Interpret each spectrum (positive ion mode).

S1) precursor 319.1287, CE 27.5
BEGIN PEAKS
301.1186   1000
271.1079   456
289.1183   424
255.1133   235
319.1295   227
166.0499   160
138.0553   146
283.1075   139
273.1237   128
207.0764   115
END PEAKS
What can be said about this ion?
C16H19N2O5+; most likely C16H18N2O5 as [M+H]+. No structure assigned.
Fragment ions: m/z 138.0553 C7H8NO2+ | m/z 166.0499 C8H8NO3+ | m/z 207.0764 C10H11N2O3+ | m/z 255.1133 C15H15N2O2+ (CH2O2 + H2O lost) | m/z 271.1079 C15H15N2O3+ (CH4O2 lost) | m/z 273.1237 C15H17N2O3+ (CH2O2 lost) | m/z 289.1183 C15H17N2O4+ (CH2O lost) | m/z 301.1186 C16H17N2O4+ (H2O lost) | m/z 319.1295 precursor

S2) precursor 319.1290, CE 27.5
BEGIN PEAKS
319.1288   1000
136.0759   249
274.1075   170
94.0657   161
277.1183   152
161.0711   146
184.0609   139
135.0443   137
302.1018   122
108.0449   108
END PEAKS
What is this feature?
C16H19N2O5+; most likely C16H18N2O5 as [M+H]+. No structure assigned.
Fragment ions: m/z 94.0657 C6H8N+ | m/z 108.0449 C6H6NO+ | m/z 135.0443 C8H7O2+ | m/z 136.0759 C8H10NO+ | m/z 161.0711 C9H9N2O+ | m/z 184.0609 C8H10NO4+ | m/z 274.1075 C15H16NO4+ (CH3NO lost) | m/z 277.1183 C14H17N2O4+ (C2H2O lost) | m/z 319.1288 precursor

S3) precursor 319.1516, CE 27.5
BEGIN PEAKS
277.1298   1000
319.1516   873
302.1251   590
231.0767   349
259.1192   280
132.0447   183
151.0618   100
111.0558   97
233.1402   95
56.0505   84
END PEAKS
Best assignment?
C14H19N6O3+ fits the precursor and fragments; [M+H]+ of C14H18N6O3. Structure not assigned.
Fragment ions: m/z 56.0505 C3H6N+ | m/z 111.0558 C5H7N2O+ | m/z 132.0447 C8H6NO+ | m/z 151.0618 C6H7N4O+ | m/z 231.0767 C12H11N2O3+ (C2H8N4 lost) | m/z 233.1402 C12H17N4O+ (C2H2N2O2 lost) | m/z 259.1192 C13H15N4O2+ (CH4N2O lost) | m/z 277.1298 C13H17N4O3+ (CH2N2 lost) | m/z 302.1251 C14H16N5O3+ (NH3 lost) | m/z 319.1516 precursor

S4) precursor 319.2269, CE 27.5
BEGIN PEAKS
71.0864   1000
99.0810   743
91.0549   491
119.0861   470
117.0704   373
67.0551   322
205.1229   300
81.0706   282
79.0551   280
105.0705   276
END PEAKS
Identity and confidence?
Composition C20H31O3+; not identified further.
Fragment ions: m/z 67.0551 C5H7+ | m/z 71.0864 C5H11+ | m/z 79.0551 C6H7+ | m/z 81.0706 C6H9+ | m/z 91.0549 C7H7+ | m/z 99.0810 C6H11O+ | m/z 105.0705 C8H9+ | m/z 117.0704 C9H9+ | m/z 119.0861 C9H11+ | m/z 205.1229 C13H17O2+

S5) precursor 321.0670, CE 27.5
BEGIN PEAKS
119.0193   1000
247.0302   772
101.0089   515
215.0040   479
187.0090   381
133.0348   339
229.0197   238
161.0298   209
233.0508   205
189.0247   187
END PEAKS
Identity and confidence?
Unassigned.

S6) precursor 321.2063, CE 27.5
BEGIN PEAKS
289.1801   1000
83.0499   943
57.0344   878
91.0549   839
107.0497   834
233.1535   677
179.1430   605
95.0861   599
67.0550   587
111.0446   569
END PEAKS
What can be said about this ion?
Composition C19H29O4+; not identified further.
Possible structures for C19H28O4 [M+H]+ (probability): CCC(=O)C=CC1=C(CCCCCCCC(=O)OC)C(=O)CC1, p=11% | CCC1=C(C=CC(=O)CCCCCCCC(=O)OC)CCC1=O, p=8% | something else, p=81%
Fragment ions: m/z 57.0344 C3H5O+ | m/z 67.0550 C5H7+ | m/z 83.0499 C5H7O+ | m/z 91.0549 C7H7+ | m/z 95.0861 C7H11+ | m/z 107.0497 C7H7O+ | m/z 111.0446 C6H7O2+ | m/z 179.1430 C12H19O+ | m/z 233.1535 C15H21O2+ (C4H8O2 lost) | m/z 289.1801 C18H25O3+ (CH4O lost)

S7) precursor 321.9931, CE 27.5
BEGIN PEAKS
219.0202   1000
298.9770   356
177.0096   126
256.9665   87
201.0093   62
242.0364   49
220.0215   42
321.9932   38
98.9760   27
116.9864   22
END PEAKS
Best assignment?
No annotation.

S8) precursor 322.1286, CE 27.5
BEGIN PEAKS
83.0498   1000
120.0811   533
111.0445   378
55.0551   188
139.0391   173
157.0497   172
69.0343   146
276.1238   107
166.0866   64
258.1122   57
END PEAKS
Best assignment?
C16H20NO6+; most likely C16H19NO6 as [M+H]+. No structure assigned.
Possible structures for C16H19NO6 [M+H]+ (probability): O=C(NC(Cc1ccccc1)C(=O)O)C1=CC(O)C(O)C(O)C1 (in silico), p=19% | NC(Cc1ccccc1)C(=O)OC1C=C(C(=O)O)CC(O)C1O, p=4% | something else, p=77%
Fragment ions: m/z 55.0551 C4H7+ | m/z 69.0343 C4H5O+ | m/z 83.0498 C5H7O+ | m/z 111.0445 C6H7O2+ | m/z 120.0811 C8H10N+ | m/z 139.0391 C7H7O3+ | m/z 157.0497 C7H9O4+ | m/z 166.0866 C9H12NO2+ | m/z 276.1238 C15H18NO4+ (CH2O2 lost)

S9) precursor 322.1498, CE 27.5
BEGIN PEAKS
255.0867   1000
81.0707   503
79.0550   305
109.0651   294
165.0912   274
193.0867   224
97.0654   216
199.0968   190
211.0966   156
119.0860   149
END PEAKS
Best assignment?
C13H24NO8+; most likely C13H20O8 as [M+NH4]+. No structure assigned.
Fragment ions: m/z 79.0550 C6H7+ | m/z 81.0707 C6H9+ | m/z 97.0654 C6H9O+ | m/z 109.0651 C7H9O+ | m/z 119.0860 C9H11+ | m/z 165.0912 C10H13O2+ | m/z 193.0867 C11H13O3+ | m/z 199.0968 C10H15O4+ | m/z 211.0966 C11H15O4+ | m/z 255.0867 C12H15O6+ (CH9NO2 lost)

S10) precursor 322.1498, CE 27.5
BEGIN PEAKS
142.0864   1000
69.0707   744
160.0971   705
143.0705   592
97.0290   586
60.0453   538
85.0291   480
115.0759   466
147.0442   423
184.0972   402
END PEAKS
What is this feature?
C13H24NO8+; most likely C13H23NO8 as [M+H]+. No structure assigned.
Fragment ions: m/z 60.0453 C2H6NO+ | m/z 69.0707 C5H9+ | m/z 85.0291 C4H5O2+ | m/z 97.0290 C5H5O2+ | m/z 115.0759 C6H11O2+ | m/z 142.0864 C7H12NO2+ | m/z 143.0705 C7H11O3+ | m/z 147.0442 C9H7O2+ | m/z 160.0971 C7H14NO3+ | m/z 184.0972 C9H14NO3+

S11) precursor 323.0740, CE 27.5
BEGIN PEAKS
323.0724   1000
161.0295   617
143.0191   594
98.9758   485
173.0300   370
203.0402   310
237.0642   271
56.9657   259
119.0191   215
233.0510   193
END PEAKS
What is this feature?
No confident match or formula.

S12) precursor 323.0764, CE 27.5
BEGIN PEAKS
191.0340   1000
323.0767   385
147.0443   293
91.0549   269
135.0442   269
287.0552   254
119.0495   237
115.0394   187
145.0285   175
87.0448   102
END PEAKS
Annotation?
C15H15O8+; most likely C15H14O8 as [M+H]+. No structure assigned.
Fragment ions: m/z 87.0448 C4H7O2+ | m/z 91.0549 C7H7+ | m/z 115.0394 C5H7O3+ | m/z 119.0495 C8H7O+ | m/z 135.0442 C8H7O2+ | m/z 145.0285 C9H5O2+ | m/z 147.0443 C9H7O2+ | m/z 191.0340 C10H7O4+ | m/z 287.0552 C15H11O6+ (2 H2O lost) | m/z 323.0767 precursor

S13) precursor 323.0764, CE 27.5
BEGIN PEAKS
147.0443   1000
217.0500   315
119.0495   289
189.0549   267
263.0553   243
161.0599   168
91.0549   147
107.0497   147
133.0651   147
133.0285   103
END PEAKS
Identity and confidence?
C15H15O8+; most likely C15H14O8 as [M+H]+. No structure assigned.
Possible structures for C15H14O8 [M+H]+ (probability): O=C1CC(c2ccc(O)cc2)C2(O1)C(=O)OC1C(O)COC12O, p=38% | O=C1OC(CO)(C(=O)C=Cc2ccccc2O)C(=O)OC1CO, p=3% | something else, p=59%
Fragment ions: m/z 91.0549 C7H7+ | m/z 107.0497 C7H7O+ | m/z 119.0495 C8H7O+ | m/z 133.0285 C8H5O2+ | m/z 133.0651 C9H9O+ | m/z 147.0443 C9H7O2+ | m/z 161.0599 C10H9O2+ | m/z 189.0549 C11H9O3+ | m/z 217.0500 C12H9O4+ | m/z 263.0553 C13H11O6+ (C2H4O2 lost)

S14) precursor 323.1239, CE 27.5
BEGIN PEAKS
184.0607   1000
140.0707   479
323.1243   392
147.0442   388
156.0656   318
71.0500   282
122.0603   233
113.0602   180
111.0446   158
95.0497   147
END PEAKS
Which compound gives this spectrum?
Composition C15H19N2O6+; not identified further.
Fragment ions: m/z 71.0500 C4H7O+ | m/z 95.0497 C6H7O+ | m/z 111.0446 C6H7O2+ | m/z 113.0602 C6H9O2+ | m/z 122.0603 C7H8NO+ | m/z 140.0707 C7H10NO2+ | m/z 147.0442 C9H7O2+ | m/z 156.0656 C7H10NO3+ | m/z 184.0607 C8H10NO4+ | m/z 323.1243 precursor

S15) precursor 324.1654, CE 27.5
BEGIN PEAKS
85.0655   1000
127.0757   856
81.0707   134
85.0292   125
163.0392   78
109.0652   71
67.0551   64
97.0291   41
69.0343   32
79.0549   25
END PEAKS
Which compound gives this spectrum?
C13H26NO8+; most likely C13H22O8 as [M+NH4]+. No structure assigned.
Fragment ions: m/z 67.0551 C5H7+ | m/z 81.0707 C6H9+ | m/z 85.0292 C4H5O2+ | m/z 85.0655 C5H9O+ | m/z 97.0291 C5H5O2+ | m/z 109.0652 C7H9O+ | m/z 127.0757 C7H11O2+ | m/z 163.0392 C9H7O3+

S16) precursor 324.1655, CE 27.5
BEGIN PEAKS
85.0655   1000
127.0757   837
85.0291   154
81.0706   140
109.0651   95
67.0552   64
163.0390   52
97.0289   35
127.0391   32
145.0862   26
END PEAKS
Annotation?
C13H26NO8+; most likely C13H22O8 as [M+NH4]+. No structure assigned.
Fragment ions: m/z 67.0552 C5H7+ | m/z 81.0706 C6H9+ | m/z 85.0291 C4H5O2+ | m/z 85.0655 C5H9O+ | m/z 109.0651 C7H9O+ | m/z 127.0757 C7H11O2+ | m/z 163.0390 C9H7O3+

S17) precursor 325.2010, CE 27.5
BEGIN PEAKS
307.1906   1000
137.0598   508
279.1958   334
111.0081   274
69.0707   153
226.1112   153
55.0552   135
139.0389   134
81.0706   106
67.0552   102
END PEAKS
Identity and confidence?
C18H29O5+; most likely C18H28O5 as [M+H]+. No structure assigned.
Possible structures for C18H28O5 [M+H]+ (probability): O=C(O)CCCCCCCCCCCCc1cc(O)cc(=O)o1 (in silico), p=12% | something else, p=88%
Fragment ions: m/z 55.0552 C4H7+ | m/z 67.0552 C5H7+ | m/z 69.0707 C5H9+ | m/z 81.0706 C6H9+ | m/z 111.0081 C5H3O3+ | m/z 137.0598 C8H9O2+ | m/z 139.0389 C7H7O3+ | m/z 279.1958 C17H27O3+ (CH2O2 lost) | m/z 307.1906 C18H27O4+ (H2O lost)

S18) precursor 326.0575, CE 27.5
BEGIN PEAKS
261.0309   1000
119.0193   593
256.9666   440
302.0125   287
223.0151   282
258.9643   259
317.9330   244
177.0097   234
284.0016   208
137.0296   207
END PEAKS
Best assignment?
No confident match or formula.

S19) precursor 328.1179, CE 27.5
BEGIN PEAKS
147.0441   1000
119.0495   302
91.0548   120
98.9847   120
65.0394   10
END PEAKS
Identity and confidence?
Composition C18H18NO5+; not identified further.
Fragment ions: m/z 91.0548 C7H7+ | m/z 119.0495 C8H7O+ | m/z 147.0441 C9H7O2+

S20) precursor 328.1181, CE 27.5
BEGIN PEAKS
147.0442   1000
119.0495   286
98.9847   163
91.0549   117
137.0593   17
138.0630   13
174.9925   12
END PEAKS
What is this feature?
Composition C18H18NO5+; not identified further.
Fragment ions: m/z 91.0549 C7H7+ | m/z 119.0495 C8H7O+ | m/z 147.0442 C9H7O2+

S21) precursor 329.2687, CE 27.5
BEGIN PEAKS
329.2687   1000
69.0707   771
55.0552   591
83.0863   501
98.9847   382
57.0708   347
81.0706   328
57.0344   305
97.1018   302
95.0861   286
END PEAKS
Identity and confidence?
Lipid MG 16:1 (C19H36O4, [M+H]+); chains and positions are not fixed.
Fragment ions: m/z 55.0552 C4H7+ | m/z 57.0344 C3H5O+ | m/z 57.0708 C4H9+ | m/z 69.0707 C5H9+ | m/z 81.0706 C6H9+ | m/z 83.0863 C6H11+ | m/z 95.0861 C7H11+ | m/z 97.1018 C7H13+ | m/z 329.2687 precursor

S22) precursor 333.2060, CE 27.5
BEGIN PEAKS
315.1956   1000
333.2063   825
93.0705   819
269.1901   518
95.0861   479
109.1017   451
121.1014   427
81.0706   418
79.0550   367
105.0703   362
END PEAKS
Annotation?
C20H29O4+; most likely C20H28O4 as [M+H]+. No structure assigned.
Fragment ions: m/z 79.0550 C6H7+ | m/z 81.0706 C6H9+ | m/z 93.0705 C7H9+ | m/z 95.0861 C7H11+ | m/z 105.0703 C8H9+ | m/z 109.1017 C8H13+ | m/z 121.1014 C9H13+ | m/z 269.1901 C19H25O+ (CH2O2 + H2O lost) | m/z 315.1956 C20H27O3+ (H2O lost) | m/z 333.2063 precursor

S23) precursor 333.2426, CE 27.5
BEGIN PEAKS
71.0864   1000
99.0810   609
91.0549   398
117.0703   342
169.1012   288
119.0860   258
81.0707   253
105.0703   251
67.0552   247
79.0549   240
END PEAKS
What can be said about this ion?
Composition C21H33O3+; not identified further.
Fragment ions: m/z 67.0552 C5H7+ | m/z 71.0864 C5H11+ | m/z 79.0549 C6H7+ | m/z 81.0707 C6H9+ | m/z 91.0549 C7H7+ | m/z 99.0810 C6H11O+ | m/z 105.0703 C8H9+ | m/z 117.0703 C9H9+ | m/z 119.0860 C9H11+ | m/z 169.1012 C13H13+

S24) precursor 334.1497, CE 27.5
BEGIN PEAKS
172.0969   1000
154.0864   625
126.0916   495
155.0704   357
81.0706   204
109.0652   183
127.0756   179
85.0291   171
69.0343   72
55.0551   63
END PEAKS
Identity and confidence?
Composition C14H24NO8+; not identified further.
Fragment ions: m/z 55.0551 C4H7+ | m/z 69.0343 C4H5O+ | m/z 81.0706 C6H9+ | m/z 85.0291 C4H5O2+ | m/z 109.0652 C7H9O+ | m/z 126.0916 C7H12NO+ | m/z 127.0756 C7H11O2+ | m/z 154.0864 C8H12NO2+ | m/z 155.0704 C8H11O3+ | m/z 172.0969 C8H14NO3+

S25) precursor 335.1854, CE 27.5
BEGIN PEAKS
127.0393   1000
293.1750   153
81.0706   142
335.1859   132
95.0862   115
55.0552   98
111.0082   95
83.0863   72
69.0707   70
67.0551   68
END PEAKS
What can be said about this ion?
Composition C19H27O5+; not identified further.
Fragment ions: m/z 55.0552 C4H7+ | m/z 67.0551 C5H7+ | m/z 69.0707 C5H9+ | m/z 81.0706 C6H9+ | m/z 83.0863 C6H11+ | m/z 95.0862 C7H11+ | m/z 111.0082 C5H3O3+ | m/z 127.0393 C6H7O3+ | m/z 293.1750 C17H25O4+ (C2H2O lost) | m/z 335.1859 precursor

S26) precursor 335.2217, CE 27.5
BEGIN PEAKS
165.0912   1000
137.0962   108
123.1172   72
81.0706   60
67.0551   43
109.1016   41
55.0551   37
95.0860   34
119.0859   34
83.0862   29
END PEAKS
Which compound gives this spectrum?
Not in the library, but it fragments like 5'-Carboxy-alpha-chromanol (Cc1c(C)c2c(c(C)c1O)CCC(C)(CCCC(C)C(=O)O)O2) offset by +14.0157 = +CH2. Ion C20H31O4+, neutral C20H30O4. Suggests one more CH2 (methylated form or homolog). The link is tentative.
Fragment ions: m/z 55.0551 C4H7+ | m/z 67.0551 C5H7+ | m/z 81.0706 C6H9+ | m/z 83.0862 C6H11+ | m/z 95.0860 C7H11+ | m/z 109.1016 C8H13+ | m/z 119.0859 C9H11+ | m/z 123.1172 C9H15+ | m/z 137.0962 C9H13O+ | m/z 165.0912 C10H13O2+

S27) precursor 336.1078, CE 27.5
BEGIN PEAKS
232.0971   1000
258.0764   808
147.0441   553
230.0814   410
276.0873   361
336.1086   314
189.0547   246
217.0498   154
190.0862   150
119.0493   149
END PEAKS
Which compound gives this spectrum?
Precursor ion composition C16H18NO7+; no structure assigned.
Fragment ions: m/z 119.0493 C8H7O+ | m/z 147.0441 C9H7O2+ | m/z 189.0547 C11H9O3+ | m/z 190.0862 C11H12NO2+ | m/z 217.0498 C12H9O4+ | m/z 230.0814 C13H12NO3+ | m/z 232.0971 C13H14NO3+ | m/z 258.0764 C14H12NO4+ (C2H6O3 lost) | m/z 276.0873 C14H14NO5+ (C2H4O2 lost) | m/z 336.1086 precursor

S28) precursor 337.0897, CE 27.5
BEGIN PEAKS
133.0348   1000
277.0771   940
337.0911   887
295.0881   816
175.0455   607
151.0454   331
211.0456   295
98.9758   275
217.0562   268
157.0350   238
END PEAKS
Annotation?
No confident match or formula.

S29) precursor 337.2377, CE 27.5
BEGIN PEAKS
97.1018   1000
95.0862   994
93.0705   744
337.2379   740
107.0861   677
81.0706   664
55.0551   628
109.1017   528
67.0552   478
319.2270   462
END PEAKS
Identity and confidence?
Composition C20H33O4+; not identified further.
Fragment ions: m/z 55.0551 C4H7+ | m/z 67.0552 C5H7+ | m/z 81.0706 C6H9+ | m/z 93.0705 C7H9+ | m/z 95.0862 C7H11+ | m/z 97.1018 C7H13+ | m/z 107.0861 C8H11+ | m/z 109.1017 C8H13+ | m/z 319.2270 C20H31O3+ (H2O lost) | m/z 337.2379 precursor

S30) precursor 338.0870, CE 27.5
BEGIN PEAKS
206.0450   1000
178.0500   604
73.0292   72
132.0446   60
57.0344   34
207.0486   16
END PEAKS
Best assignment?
C15H16NO8+; most likely C15H15NO8 as [M+H]+. No structure assigned.
Possible structures for C15H15NO8 [M+H]+ (probability): O=C(O)c1cc(O)c2cccc(OC3OCC(O)C(O)C3O)c2n1 (in silico), p=11% | something else, p=89%
Fragment ions: m/z 73.0292 C3H5O2+ | m/z 132.0446 C8H6NO+ | m/z 178.0500 C9H8NO3+ | m/z 206.0450 C10H8NO4+

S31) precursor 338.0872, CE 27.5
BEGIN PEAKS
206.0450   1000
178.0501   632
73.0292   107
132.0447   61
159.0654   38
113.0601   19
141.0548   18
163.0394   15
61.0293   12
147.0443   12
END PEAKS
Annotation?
Composition C15H16NO8+; not identified further.
Fragment ions: m/z 73.0292 C3H5O2+ | m/z 132.0447 C8H6NO+ | m/z 178.0501 C9H8NO3+ | m/z 206.0450 C10H8NO4+

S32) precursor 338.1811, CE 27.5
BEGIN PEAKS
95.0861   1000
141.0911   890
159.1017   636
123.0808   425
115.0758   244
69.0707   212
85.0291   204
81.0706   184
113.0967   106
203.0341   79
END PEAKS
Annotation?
Level 3: related to the [M+NH4]+ ion of 2-Hydroxy-4-(2-hydroxyethyl)phenyl-beta-D-glucopyranoside, OCCc1ccc(OC2OC(CO)C(O)C(O)C2O)c(O)c1, with +H4 (+4.0313 Da). Likely C14H24O8, observed as [M+NH4]+. Most simply four more hydrogens, position undetermined. Treat the relationship as a lead only.
Fragment ions: m/z 69.0707 C5H9+ | m/z 81.0706 C6H9+ | m/z 85.0291 C4H5O2+ | m/z 95.0861 C7H11+ | m/z 113.0967 C7H13O+ | m/z 123.0808 C8H11O+ | m/z 141.0911 C8H13O2+ | m/z 159.1017 C8H15O3+

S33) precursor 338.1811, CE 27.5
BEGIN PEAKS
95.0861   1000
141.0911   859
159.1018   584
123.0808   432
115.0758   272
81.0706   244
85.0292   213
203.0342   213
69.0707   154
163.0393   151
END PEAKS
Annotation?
C14H28NO8+; most likely C14H24O8 as [M+NH4]+. No structure assigned.
Fragment ions: m/z 69.0707 C5H9+ | m/z 81.0706 C6H9+ | m/z 85.0292 C4H5O2+ | m/z 95.0861 C7H11+ | m/z 115.0758 C6H11O2+ | m/z 123.0808 C8H11O+ | m/z 141.0911 C8H13O2+ | m/z 159.1018 C8H15O3+ | m/z 163.0393 C9H7O3+

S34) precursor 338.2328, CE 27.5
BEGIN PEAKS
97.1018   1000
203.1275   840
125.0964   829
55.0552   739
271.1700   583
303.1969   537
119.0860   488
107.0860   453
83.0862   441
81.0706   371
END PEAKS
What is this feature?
C19H32NO4+; most likely C19H28O4 as [M+NH4]+. No structure assigned.
Fragment ions: m/z 55.0552 C4H7+ | m/z 81.0706 C6H9+ | m/z 83.0862 C6H11+ | m/z 97.1018 C7H13+ | m/z 107.0860 C8H11+ | m/z 119.0860 C9H11+ | m/z 125.0964 C8H13O+ | m/z 203.1275 C10H19O4+ | m/z 271.1700 C18H23O2+ (CH9NO2 lost) | m/z 303.1969 C19H27O3+ (H2O + NH3 lost)

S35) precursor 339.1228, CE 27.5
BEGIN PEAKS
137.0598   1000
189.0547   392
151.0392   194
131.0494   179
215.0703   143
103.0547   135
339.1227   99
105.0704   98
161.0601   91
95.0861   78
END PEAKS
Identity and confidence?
Composition C20H19O5+; not identified further.
Fragment ions: m/z 95.0861 C7H11+ | m/z 103.0547 C8H7+ | m/z 105.0704 C8H9+ | m/z 131.0494 C9H7O+ | m/z 137.0598 C8H9O2+ | m/z 151.0392 C8H7O3+ | m/z 161.0601 C10H9O2+ | m/z 189.0547 C11H9O3+ | m/z 215.0703 C13H11O3+ | m/z 339.1227 precursor

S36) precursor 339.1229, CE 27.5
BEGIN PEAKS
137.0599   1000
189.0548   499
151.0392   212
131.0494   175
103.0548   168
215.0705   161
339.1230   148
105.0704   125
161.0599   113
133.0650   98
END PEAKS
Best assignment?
Composition C20H19O5+; not identified further.
Fragment ions: m/z 103.0548 C8H7+ | m/z 105.0704 C8H9+ | m/z 131.0494 C9H7O+ | m/z 133.0650 C9H9O+ | m/z 137.0599 C8H9O2+ | m/z 151.0392 C8H7O3+ | m/z 161.0599 C10H9O2+ | m/z 189.0548 C11H9O3+ | m/z 215.0705 C13H11O3+ | m/z 339.1230 precursor

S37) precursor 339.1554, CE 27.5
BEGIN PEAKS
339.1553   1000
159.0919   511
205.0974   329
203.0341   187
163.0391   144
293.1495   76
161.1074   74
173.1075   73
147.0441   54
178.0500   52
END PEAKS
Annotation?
Best ion formula, uncertain: C16H23N2O6+.
Fragment ions: m/z 147.0441 C9H7O2+ | m/z 159.0919 C10H11N2+ | m/z 161.1074 C10H13N2+ | m/z 163.0391 C9H7O3+ | m/z 173.1075 C11H13N2+ | m/z 178.0500 C9H8NO3+ | m/z 205.0974 C11H13N2O2+ | m/z 293.1495 C15H21N2O4+ (CH2O2 lost) | m/z 339.1553 precursor

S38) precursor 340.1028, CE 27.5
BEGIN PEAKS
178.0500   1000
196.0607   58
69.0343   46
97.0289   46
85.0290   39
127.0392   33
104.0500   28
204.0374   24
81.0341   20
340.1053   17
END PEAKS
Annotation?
Composition C15H18NO8+; not identified further.
Fragment ions: m/z 69.0343 C4H5O+ | m/z 97.0289 C5H5O2+ | m/z 178.0500 C9H8NO3+ | m/z 196.0607 C9H10NO4+ | m/z 340.1053 precursor

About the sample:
Study organism: Nephrolepis auriculata
Instrument: Q Exactive
Title: Reference metabolome of Nephrolepis auriculata, several tissues, redundant spectra removed
